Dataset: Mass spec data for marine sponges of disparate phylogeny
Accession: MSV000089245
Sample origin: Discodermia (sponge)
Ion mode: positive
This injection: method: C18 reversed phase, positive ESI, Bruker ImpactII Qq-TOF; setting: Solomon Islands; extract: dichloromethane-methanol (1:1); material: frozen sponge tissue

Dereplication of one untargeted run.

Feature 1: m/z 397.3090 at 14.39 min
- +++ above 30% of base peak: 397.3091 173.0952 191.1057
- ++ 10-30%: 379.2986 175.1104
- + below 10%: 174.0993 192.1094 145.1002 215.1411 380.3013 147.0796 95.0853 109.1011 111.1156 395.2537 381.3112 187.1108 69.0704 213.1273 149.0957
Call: Ion C27H41O2+, likely [M+H]+ of C27H40O2; structure open. Class: Steroids and steroid derivatives.
Candidates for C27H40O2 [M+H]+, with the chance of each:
- CC(C)=CCCC(C)C1CCC2C3=C(CCC21C)C1(C)CCC(O)CC1=CC3=O (in silico), p=0.13
- none of these, p=0.87
Annotated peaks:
- 95.0853 C7H11+
- 109.1011 C8H13+
- 145.1002 C11H13+
- 147.0796 C10H11O+
- 173.0952 C12H13O+
- 175.1104 C12H15O+
- 191.1057 C12H15O2+
- 215.1411 C15H19O+ loss of C12H22O
- 379.2986 C27H39O+ loss of H2O
- 397.3091 precursor

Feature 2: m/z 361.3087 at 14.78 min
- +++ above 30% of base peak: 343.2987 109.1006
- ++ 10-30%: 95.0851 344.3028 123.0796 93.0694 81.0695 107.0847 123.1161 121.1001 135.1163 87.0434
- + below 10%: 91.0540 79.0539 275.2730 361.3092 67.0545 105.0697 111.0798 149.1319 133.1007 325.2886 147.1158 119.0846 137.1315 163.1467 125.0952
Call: Ion formula probably C24H41O2+.
Annotated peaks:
- 67.0545 C5H7+
- 79.0539 C6H7+
- 81.0695 C6H9+
- 87.0434 C4H7O2+
- 91.0540 C7H7+
- 93.0694 C7H9+
- 95.0851 C7H11+
- 105.0697 C8H9+
- 107.0847 C8H11+
- 109.1006 C8H13+
- 111.0798 C7H11O+
- 119.0846 C9H11+
- 121.1001 C9H13+
- 123.0796 C8H11O+
- 123.1161 C9H15+
- 125.0952 C8H13O+
- 133.1007 C10H13+
- 135.1163 C10H15+
- 137.1315 C10H17+
- 147.1158 C11H15+
- 149.1319 C11H17+
- 163.1467 C12H19+ loss of C12H22O2
- 275.2730 C20H35+ loss of C4H6O2
- 325.2886 C24H37+ loss of 2 H2O
- 343.2987 C24H39O+ loss of H2O
- 361.3092 precursor

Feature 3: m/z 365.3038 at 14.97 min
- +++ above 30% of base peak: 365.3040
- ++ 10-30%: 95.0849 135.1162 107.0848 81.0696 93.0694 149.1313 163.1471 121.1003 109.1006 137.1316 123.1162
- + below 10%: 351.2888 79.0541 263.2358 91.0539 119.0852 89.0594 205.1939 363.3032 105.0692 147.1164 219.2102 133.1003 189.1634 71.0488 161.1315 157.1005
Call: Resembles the [M+H-H2O]+ spectrum of MG 18:1 (m/z 339.2894); the precursor differs by +C2H2. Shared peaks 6, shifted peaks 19. That gives C23H41O3+. The formula is firmer than the structure.
Annotated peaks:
- 71.0488 C4H7O+
- 79.0541 C6H7+
- 81.0696 C6H9+
- 91.0539 C7H7+
- 93.0694 C7H9+
- 95.0849 C7H11+
- 105.0692 C8H9+
- 107.0848 C8H11+
- 109.1006 C8H13+
- 119.0852 C9H11+
- 121.1003 C9H13+
- 123.1162 C9H15+
- 133.1003 C10H13+
- 135.1162 C10H15+
- 137.1316 C10H17+
- 147.1164 C11H15+
- 149.1313 C11H17+
- 161.1315 C12H17+
- 163.1471 C12H19+
- 189.1634 C14H21+ loss of C9H20O3
- 365.3040 precursor

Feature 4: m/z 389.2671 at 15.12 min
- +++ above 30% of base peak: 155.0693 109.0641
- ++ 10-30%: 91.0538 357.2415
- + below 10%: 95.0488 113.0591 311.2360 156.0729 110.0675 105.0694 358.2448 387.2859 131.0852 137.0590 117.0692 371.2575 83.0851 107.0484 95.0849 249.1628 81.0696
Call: Ion formula C24H37O4+; adduct and structure open.
Annotated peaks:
- 91.0538 C7H7+
- 95.0488 C6H7O+
- 105.0694 C8H9+
- 109.0641 C7H9O+
- 113.0591 C6H9O2+
- 131.0852 C10H11+
- 137.0590 C8H9O2+
- 155.0693 C8H11O3+
- 311.2360 C22H31O+ loss of C2H6O3
- 357.2415 C23H33O3+ loss of CH4O

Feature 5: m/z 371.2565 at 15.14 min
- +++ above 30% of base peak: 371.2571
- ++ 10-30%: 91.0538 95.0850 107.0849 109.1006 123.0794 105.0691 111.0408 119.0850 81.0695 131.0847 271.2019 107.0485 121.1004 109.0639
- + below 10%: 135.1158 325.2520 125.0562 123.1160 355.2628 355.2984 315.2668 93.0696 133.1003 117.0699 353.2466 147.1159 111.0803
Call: Ion formula probably C24H35O3+.
Annotated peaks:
- 81.0695 C6H9+
- 91.0538 C7H7+
- 93.0696 C7H9+
- 95.0850 C7H11+
- 105.0691 C8H9+
- 107.0485 C7H7O+
- 107.0849 C8H11+
- 109.0639 C7H9O+
- 109.1006 C8H13+
- 111.0803 C7H11O+
- 117.0699 C9H9+
- 119.0850 C9H11+
- 121.1004 C9H13+
- 123.0794 C8H11O+
- 123.1160 C9H15+
- 131.0847 C10H11+
- 133.1003 C10H13+
- 135.1158 C10H15+
- 147.1159 C11H15+
- 315.2668 C22H35O+ loss of C2O2
- 325.2520 C23H33O+ loss of CH2O2
- 353.2466 C24H33O2+ loss of H2O
- 371.2571 precursor
